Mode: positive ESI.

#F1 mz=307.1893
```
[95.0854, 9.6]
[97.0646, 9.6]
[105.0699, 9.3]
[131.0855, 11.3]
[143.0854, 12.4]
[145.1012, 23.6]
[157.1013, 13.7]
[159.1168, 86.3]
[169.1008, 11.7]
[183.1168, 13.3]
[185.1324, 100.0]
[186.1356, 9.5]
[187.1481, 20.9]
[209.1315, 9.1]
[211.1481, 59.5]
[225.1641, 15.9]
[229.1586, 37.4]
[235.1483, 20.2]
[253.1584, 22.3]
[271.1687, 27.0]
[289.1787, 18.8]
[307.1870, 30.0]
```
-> Likely formula C18H26O4 ([M+H]+, ion C18H27O4+). Class: Lactones. Retention 335 s.
Structure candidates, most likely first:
- 0.44 Compactin diol lactone, CC1C=CC2=CCCC(O)C2C1CCC1CC(O)CC(=O)O1 as [M+H]+
- 0.08 CC1C=C2C=CCC(CCC3CC(O)CC(=O)O3)C2C(O)C1 as [M+H]+
- 0.05 CC1C=CC2=CCCC(O)C2C1CCC(O)CC(O)CC(=O)O as [M+H-H2O]+
- 0.43 other
Peak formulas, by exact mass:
- 95.0854: C7H11+
- 97.0646: C6H9O+
- 105.0699: C8H9+
- 131.0855: C10H11+
- 143.0854: C11H11+
- 145.1012: C11H13+
- 157.1013: C12H13+
- 159.1168: C12H15+
- 185.1324: C14H17+
- 187.1481: C14H19+
- 209.1315: C16H17+ loss of C2H10O4
- 211.1481: C16H19+ loss of C2H8O4
- 225.1641: C17H21+ loss of CH6O4
- 229.1586: C16H21O+ loss of C2H6O3
- 235.1483: C18H19+ loss of H8O4
- 253.1584: C18H21O+ loss of 3 H2O
- 271.1687: C18H23O2+ loss of 2 H2O
- 289.1787: C18H25O3+ loss of H2O
- 307.1870: precursor

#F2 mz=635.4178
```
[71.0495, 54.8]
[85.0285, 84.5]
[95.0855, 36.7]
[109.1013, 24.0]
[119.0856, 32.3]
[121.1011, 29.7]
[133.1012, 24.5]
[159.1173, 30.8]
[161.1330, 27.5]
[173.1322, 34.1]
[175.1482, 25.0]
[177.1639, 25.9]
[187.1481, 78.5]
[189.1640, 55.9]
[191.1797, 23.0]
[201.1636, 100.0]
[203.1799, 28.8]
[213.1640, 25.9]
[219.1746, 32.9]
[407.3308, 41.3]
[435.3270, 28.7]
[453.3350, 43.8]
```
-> Likely formula C36H58O9 ([M+H]+, ion C36H59O9+). Retention 322 s.
Structure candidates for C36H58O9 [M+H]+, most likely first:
- 0.11 CC1OC(OC2C(O)CC3(C)C(CCC4(C)C3CC=C3C5CC(C)(C)CCC5(C(=O)O)CCC34C)C2(C)CO)C(O)C(O)C1O (in silico)
- 0.89 other
Peak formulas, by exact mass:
- 71.0495: C4H7O+
- 85.0285: C4H5O2+
- 95.0855: C7H11+
- 109.1013: C8H13+
- 119.0856: C9H11+
- 121.1011: C9H13+
- 133.1012: C10H13+
- 159.1173: C12H15+
- 161.1330: C12H17+
- 173.1322: C13H17+
- 175.1482: C13H19+
- 177.1639: C13H21+
- 187.1481: C14H19+
- 189.1640: C14H21+
- 191.1797: C14H23+
- 201.1636: C15H21+
- 203.1799: C15H23+
- 213.1640: C16H21+
- 219.1746: C15H23O+
- 407.3308: C29H43O+
- 453.3350: C30H45O3+

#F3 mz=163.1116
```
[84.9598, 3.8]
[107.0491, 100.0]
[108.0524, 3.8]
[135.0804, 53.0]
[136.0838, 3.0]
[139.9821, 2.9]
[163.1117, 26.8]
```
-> The ion is C11H15O+. Retention 340 s.
Structure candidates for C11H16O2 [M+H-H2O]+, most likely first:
- 0.18 1-(4-ethoxyphenyl)propan-1-ol, CCOc1ccc(C(O)CC)cc1
- 0.82 other
Peak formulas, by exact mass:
- 107.0491: C7H7O+ loss of C4H8
- 135.0804: C9H11O+ loss of C2H4
- 163.1117: precursor

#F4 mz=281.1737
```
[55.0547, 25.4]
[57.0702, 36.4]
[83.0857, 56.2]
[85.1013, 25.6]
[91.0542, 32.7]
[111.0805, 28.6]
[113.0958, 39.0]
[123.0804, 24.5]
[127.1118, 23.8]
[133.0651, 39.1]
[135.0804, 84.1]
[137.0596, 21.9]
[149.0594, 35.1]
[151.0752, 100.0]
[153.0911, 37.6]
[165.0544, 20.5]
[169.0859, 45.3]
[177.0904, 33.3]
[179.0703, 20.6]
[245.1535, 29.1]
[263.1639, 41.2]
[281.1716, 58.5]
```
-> No confident match or formula. Retention 342 s.

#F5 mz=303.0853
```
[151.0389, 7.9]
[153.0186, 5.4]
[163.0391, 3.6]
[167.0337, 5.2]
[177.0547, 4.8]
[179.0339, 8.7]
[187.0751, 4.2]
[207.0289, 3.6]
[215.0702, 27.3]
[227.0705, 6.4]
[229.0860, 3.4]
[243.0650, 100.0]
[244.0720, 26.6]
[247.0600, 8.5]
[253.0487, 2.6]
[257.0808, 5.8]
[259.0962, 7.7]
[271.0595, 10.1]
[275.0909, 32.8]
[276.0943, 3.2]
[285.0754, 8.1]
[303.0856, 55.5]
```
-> Likely formula C16H14O6 ([M+H]+, ion C16H15O6+). Class: Benzopyrans. Retention 338 s.
Peak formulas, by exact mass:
- 151.0389: C8H7O3+
- 153.0186: C7H5O4+
- 167.0337: C8H7O4+
- 177.0547: C10H9O3+
- 179.0339: C9H7O4+
- 187.0751: C12H11O2+
- 215.0702: C13H11O3+ loss of C3H4O3
- 227.0705: C14H11O3+ loss of C2H4O3
- 243.0650: C14H11O4+ loss of C2H4O2
- 244.0720: C14H12O4+•
- 247.0600: C13H11O5+ loss of C3H4O
- 257.0808: C15H13O4+ loss of CH2O2
- 259.0962: C15H15O4+ loss of CO2
- 271.0595: C15H11O5+ loss of CH4O
- 275.0909: C15H15O5+ loss of CO
- 285.0754: C16H13O5+ loss of H2O
- 303.0856: precursor

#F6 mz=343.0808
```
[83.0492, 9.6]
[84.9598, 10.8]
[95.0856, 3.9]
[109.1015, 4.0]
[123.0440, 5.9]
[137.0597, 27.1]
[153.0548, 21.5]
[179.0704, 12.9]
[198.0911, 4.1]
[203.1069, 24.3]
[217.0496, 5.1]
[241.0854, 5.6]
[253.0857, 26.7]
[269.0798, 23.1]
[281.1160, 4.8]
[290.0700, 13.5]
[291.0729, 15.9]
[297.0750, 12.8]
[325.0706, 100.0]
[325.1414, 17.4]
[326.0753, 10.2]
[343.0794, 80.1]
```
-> Likely formula C18H14O7 ([M+H]+, ion C18H15O7+). Retention 344 s.
Peak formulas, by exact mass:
- 83.0492: C5H7O+
- 123.0440: C7H7O2+
- 137.0597: C8H9O2+
- 153.0548: C8H9O3+
- 179.0704: C10H11O3+
- 217.0496: C12H9O4+
- 241.0854: C15H13O3+
- 253.0857: C16H13O3+ loss of C2H2O4
- 269.0798: C16H13O4+ loss of C2H2O3
- 297.0750: C17H13O5+ loss of CH2O2
- 325.0706: C18H13O6+ loss of H2O
- 343.0794: precursor

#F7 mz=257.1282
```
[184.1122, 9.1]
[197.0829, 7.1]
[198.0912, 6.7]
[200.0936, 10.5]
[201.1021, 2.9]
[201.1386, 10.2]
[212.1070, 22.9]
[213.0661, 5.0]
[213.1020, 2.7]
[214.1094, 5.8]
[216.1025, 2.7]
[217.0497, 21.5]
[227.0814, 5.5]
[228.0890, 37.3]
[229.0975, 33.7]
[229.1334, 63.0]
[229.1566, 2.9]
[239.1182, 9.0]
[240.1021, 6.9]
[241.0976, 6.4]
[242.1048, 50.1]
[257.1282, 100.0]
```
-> The ion is C15H17N2O2+. Retention 335 s.
Peak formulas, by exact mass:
- 184.1122: C13H14N+ loss of C2H3NO2
- 197.0829: C13H11NO+•
- 198.0912: C13H12NO+ loss of C2H5NO
- 200.0936: C12H12N2O+•
- 201.1021: C12H13N2O+ loss of C3H4O
- 201.1386: C13H17N2+ loss of C2O2
- 212.1070: C14H14NO+ loss of CH3NO
- 213.0661: C12H9N2O2+ loss of C3H8
- 213.1020: C13H13N2O+ loss of C2H4O
- 216.1025: C13H14NO2+ loss of C2H3N
- 227.0814: C13H11N2O2+ loss of C2H6
- 228.0890: C13H12N2O2+•
- 229.0975: C13H13N2O2+ loss of C2H4
- 229.1334: C14H17N2O+ loss of CO
- 239.1182: C15H15N2O+ loss of H2O
- 240.1021: C15H14NO2+ loss of NH3
- 241.0976: C14H13N2O2+ loss of CH4
- 242.1048: C14H14N2O2+•
- 257.1282: precursor

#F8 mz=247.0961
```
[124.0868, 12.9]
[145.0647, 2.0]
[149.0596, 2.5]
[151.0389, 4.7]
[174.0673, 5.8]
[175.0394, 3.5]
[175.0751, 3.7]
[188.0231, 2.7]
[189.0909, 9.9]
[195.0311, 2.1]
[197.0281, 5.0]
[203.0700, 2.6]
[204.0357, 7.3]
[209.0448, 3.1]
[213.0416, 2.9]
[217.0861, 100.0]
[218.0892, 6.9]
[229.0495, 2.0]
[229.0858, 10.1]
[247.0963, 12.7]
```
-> The ion is C14H15O4+. Retention 338 s.
Peak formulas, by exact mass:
- 151.0389: C8H7O3+ loss of C6H8O
- 189.0909: C12H13O2+ loss of C2H2O2
- 217.0861: C13H13O3+ loss of CH2O
- 229.0858: C14H13O3+ loss of H2O
- 247.0963: precursor

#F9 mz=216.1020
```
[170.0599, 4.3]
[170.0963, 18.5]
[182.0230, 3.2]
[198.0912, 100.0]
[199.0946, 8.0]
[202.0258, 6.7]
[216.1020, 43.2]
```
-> Likely formula C13H13NO2 ([M+H]+, ion C13H14NO2+). Retention 337 s.
Peak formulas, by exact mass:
- 170.0599: C11H8NO+ loss of C2H6O
- 170.0963: C12H12N+ loss of CH2O2
- 198.0912: C13H12NO+ loss of H2O
- 216.1020: precursor

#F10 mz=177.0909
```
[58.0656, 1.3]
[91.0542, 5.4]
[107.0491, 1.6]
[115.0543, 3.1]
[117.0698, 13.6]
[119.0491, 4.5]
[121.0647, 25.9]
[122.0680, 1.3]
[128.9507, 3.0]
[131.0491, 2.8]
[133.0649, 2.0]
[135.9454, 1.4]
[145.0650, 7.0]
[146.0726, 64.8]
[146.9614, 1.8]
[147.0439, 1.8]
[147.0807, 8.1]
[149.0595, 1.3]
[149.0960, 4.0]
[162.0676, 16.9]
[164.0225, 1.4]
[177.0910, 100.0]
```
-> The ion is C11H13O2+. Retention 333 s.
Peak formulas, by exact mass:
- 91.0542: C7H7+ loss of C4H6O2
- 115.0543: C9H7+ loss of C2H6O2
- 117.0698: C9H9+ loss of C2H4O2
- 119.0491: C8H7O+ loss of C3H6O
- 121.0647: C8H9O+ loss of C3H4O
- 131.0491: C9H7O+ loss of C2H6O
- 145.0650: C10H9O+ loss of CH4O
- 146.0726: C10H10O+•
- 147.0807: C10H11O+ loss of CH2O
- 149.0960: C10H13O+ loss of CO
- 162.0676: C10H10O2+•
- 177.0910: precursor

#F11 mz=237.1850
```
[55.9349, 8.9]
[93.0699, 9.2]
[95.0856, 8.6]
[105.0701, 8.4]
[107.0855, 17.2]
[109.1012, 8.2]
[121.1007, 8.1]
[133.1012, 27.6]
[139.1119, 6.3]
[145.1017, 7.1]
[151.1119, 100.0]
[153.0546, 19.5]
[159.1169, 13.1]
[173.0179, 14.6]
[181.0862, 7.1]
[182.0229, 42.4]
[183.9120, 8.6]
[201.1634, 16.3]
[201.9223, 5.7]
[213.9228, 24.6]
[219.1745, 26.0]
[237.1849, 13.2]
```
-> The ion is C15H25O2+. Retention 335 s.
Peak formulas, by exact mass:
- 93.0699: C7H9+
- 95.0856: C7H11+
- 105.0701: C8H9+
- 107.0855: C8H11+
- 109.1012: C8H13+
- 121.1007: C9H13+
- 133.1012: C10H13+
- 139.1119: C9H15O+ loss of C6H10O
- 151.1119: C10H15O+ loss of C5H10O
- 159.1169: C12H15+ loss of C3H10O2
- 201.1634: C15H21+ loss of 2 H2O
- 219.1745: C15H23O+ loss of H2O
- 237.1849: precursor

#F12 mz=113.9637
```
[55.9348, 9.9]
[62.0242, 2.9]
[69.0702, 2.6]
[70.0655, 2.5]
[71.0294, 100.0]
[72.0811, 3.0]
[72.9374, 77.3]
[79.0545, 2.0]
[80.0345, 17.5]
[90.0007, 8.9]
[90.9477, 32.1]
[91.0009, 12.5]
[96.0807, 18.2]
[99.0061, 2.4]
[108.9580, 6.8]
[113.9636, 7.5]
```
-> Unassigned. Retention 341 s.

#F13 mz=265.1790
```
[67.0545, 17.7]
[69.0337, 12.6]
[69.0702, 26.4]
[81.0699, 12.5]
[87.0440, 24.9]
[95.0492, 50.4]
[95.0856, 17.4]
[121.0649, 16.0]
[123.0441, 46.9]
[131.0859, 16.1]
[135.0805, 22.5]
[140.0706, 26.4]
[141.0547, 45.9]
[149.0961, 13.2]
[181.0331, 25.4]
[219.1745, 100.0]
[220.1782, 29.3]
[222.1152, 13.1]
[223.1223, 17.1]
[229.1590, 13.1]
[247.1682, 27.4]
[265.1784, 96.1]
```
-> The ion is C16H25O3+. Retention 324 s.
Peak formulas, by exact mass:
- 67.0545: C5H7+
- 69.0337: C4H5O+
- 69.0702: C5H9+
- 81.0699: C6H9+
- 87.0440: C4H7O2+
- 95.0492: C6H7O+
- 95.0856: C7H11+
- 121.0649: C8H9O+
- 123.0441: C7H7O2+
- 131.0859: C10H11+
- 135.0805: C9H11O+
- 141.0547: C7H9O3+
- 149.0961: C10H13O+
- 219.1745: C15H23O+ loss of CH2O2
- 229.1590: C16H21O+ loss of 2 H2O
- 247.1682: C16H23O2+ loss of H2O
- 265.1784: precursor

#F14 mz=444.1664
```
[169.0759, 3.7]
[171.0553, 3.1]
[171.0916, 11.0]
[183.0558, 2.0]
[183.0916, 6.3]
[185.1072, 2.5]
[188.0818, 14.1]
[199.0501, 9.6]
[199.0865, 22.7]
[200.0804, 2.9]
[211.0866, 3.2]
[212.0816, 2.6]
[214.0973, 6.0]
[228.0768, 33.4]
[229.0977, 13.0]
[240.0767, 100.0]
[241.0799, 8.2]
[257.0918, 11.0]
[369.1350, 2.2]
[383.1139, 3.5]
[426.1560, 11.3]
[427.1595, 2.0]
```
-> The ion is C24H22N5O4+. Class: Diazanaphthalenes. Retention 330 s.
Peak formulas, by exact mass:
- 171.0916: C11H11N2+
- 183.0916: C12H11N2+
- 188.0818: C10H10N3O+
- 199.0501: C11H7N2O2+
- 199.0865: C12H11N2O+
- 214.0973: C12H12N3O+
- 228.0768: C12H10N3O2+
- 229.0977: C13H13N2O2+
- 240.0767: C13H10N3O2+
- 257.0918: C14H13N2O3+
- 426.1560: C24H20N5O3+ loss of H2O

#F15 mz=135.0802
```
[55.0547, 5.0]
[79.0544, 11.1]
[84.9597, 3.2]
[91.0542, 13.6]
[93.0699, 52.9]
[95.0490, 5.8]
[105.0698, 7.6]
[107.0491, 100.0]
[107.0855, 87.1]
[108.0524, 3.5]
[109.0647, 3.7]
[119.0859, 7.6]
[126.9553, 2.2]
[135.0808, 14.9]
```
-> The ion is C9H11O+. Retention 340 s.
Peak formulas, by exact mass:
- 55.0547: C4H7+ loss of C5H4O
- 79.0544: C6H7+ loss of C3H4O
- 91.0542: C7H7+ loss of C2H4O
- 93.0699: C7H9+ loss of C2H2O
- 95.0490: C6H7O+ loss of C3H4
- 105.0698: C8H9+ loss of CH2O
- 107.0491: C7H7O+ loss of C2H4
- 107.0855: C8H11+ loss of CO
- 135.0808: precursor

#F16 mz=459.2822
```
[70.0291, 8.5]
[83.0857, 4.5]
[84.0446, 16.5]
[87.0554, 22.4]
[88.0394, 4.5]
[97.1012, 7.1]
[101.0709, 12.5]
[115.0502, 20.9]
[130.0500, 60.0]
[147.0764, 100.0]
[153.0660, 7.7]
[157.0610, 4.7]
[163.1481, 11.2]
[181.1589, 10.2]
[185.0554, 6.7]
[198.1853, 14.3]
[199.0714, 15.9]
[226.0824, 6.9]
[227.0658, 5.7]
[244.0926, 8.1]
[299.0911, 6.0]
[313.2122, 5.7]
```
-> Likely formula C21H38N4O7 ([M+H]+, ion C21H39N4O7+). Class: Carboxylic acids and derivatives. Retention 342 s.
Structure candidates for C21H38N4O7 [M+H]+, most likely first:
- 0.14 CCCCCCCCCC(O)CC(=O)NC(CC(N)=O)C(=O)NC(CCC(N)=O)C(=O)O (in silico)
- 0.04 CCCCCCCCCC(O)CC(=O)NC(CCC(N)=O)C(=O)NC(CC(N)=O)C(=O)O (in silico)
- 0.82 other
Peak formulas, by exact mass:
- 70.0291: C3H4NO+
- 83.0857: C6H11+
- 84.0446: C4H6NO+
- 87.0554: C3H7N2O+
- 88.0394: C3H6NO2+
- 97.1012: C7H13+
- 101.0709: C4H9N2O+
- 115.0502: C4H7N2O2+
- 130.0500: C5H8NO3+
- 147.0764: C5H11N2O3+
- 153.0660: C7H9N2O2+
- 157.0610: C6H9N2O3+
- 163.1481: C12H19+
- 181.1589: C12H21O+
- 185.0554: C7H9N2O4+
- 198.1853: C12H24NO+
- 199.0714: C8H11N2O4+
- 226.0824: C9H12N3O4+
- 227.0658: C9H11N2O5+
- 244.0926: C9H14N3O5+
- 313.2122: C16H29N2O4+

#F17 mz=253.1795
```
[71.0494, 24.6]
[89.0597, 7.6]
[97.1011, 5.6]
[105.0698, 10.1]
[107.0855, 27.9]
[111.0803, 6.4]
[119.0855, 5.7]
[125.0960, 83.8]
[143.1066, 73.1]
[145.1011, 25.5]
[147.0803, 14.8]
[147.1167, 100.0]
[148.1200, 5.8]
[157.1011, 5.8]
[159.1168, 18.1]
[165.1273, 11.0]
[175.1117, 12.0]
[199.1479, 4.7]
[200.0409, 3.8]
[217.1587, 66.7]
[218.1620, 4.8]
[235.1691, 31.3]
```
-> The ion is C15H25O3+. Retention 328 s.
Peak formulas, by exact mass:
- 71.0494: C4H7O+
- 97.1011: C7H13+
- 105.0698: C8H9+
- 107.0855: C8H11+
- 111.0803: C7H11O+
- 119.0855: C9H11+
- 125.0960: C8H13O+
- 143.1066: C8H15O2+
- 147.1167: C11H15+
- 157.1011: C12H13+ loss of C3H12O3
- 159.1168: C12H15+ loss of C3H10O3
- 165.1273: C11H17O+ loss of C4H8O2
- 175.1117: C12H15O+ loss of C3H10O2
- 199.1479: C15H19+ loss of 3 H2O
- 217.1587: C15H21O+ loss of 2 H2O
- 235.1691: C15H23O2+ loss of H2O

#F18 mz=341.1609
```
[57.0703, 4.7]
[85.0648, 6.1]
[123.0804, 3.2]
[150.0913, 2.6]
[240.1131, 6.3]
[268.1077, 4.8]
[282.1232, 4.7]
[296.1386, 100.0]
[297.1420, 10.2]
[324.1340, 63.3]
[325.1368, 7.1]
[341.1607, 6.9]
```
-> Tentative composition C18H21N4O3+. Retention 329 s.
Peak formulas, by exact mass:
- 57.0703: C4H9+
- 85.0648: C5H9O+
- 240.1131: C14H14N3O+
- 268.1077: C15H14N3O2+ loss of C3H7NO
- 282.1232: C16H16N3O2+ loss of C2H5NO
- 296.1386: C17H18N3O2+ loss of CH3NO
- 324.1340: C18H18N3O3+ loss of NH3
- 341.1607: precursor

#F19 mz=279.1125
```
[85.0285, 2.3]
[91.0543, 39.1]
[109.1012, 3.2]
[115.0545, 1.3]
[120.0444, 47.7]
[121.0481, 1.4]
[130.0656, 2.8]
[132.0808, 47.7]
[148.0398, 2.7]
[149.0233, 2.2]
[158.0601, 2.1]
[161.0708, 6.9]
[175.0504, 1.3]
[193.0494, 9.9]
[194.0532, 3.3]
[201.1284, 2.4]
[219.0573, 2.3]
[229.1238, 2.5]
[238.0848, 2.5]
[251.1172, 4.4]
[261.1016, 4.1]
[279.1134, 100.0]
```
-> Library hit: 3-benzylidene-4-methyl-1H-1,4-benzodiazepine-2,5-dione; C17H14N2O2; [M+H]+; CN1C(=O)c2ccccc2NC(=O)C1=Cc1ccccc1. Class: Organoheterocyclic compounds / Benzodiazepines. Retention 328 s.
Peak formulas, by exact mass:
- 91.0543: C7H7+ benzyl/tropylium
- 115.0545: C9H7+
- 120.0444: C7H6NO+
- 130.0656: C9H8N+
- 132.0808: C9H10N+
- 148.0398: C8H6NO2+
- 158.0601: C10H8NO+
- 161.0708: C9H9N2O+
- 175.0504: C9H7N2O2+
- 251.1172: C16H15N2O+ loss of CO
- 261.1016: C17H13N2O+ loss of H2O
- 279.1134: precursor

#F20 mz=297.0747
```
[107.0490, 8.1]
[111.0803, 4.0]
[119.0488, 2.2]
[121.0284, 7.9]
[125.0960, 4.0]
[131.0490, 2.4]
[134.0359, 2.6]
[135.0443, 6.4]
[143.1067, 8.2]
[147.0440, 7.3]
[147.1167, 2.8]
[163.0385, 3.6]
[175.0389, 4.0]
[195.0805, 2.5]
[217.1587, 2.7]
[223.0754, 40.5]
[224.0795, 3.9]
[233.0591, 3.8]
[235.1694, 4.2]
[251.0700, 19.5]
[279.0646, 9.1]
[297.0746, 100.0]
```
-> Likely formula C17H12O5 ([M+H]+, ion C17H13O5+). Retention 323 s.
Peak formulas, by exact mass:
- 107.0490: C7H7O+
- 119.0488: C8H7O+
- 121.0284: C7H5O2+
- 131.0490: C9H7O+
- 135.0443: C8H7O2+
- 147.0440: C9H7O2+
- 163.0385: C9H7O3+
- 175.0389: C10H7O3+
- 195.0805: C14H11O+
- 223.0754: C15H11O2+ loss of C2H2O3
- 233.0591: C16H9O2+ loss of CH2O2 + H2O
- 251.0700: C16H11O3+ loss of CH2O2
- 279.0646: C17H11O4+ loss of H2O
- 297.0746: precursor

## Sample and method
Mass spectrometer: Q-Exactive plus
Sample: material: NIH standard mixture; method: MS1 resolution 17K, TOP8; dose: concentration level 1; run type: standard
Project: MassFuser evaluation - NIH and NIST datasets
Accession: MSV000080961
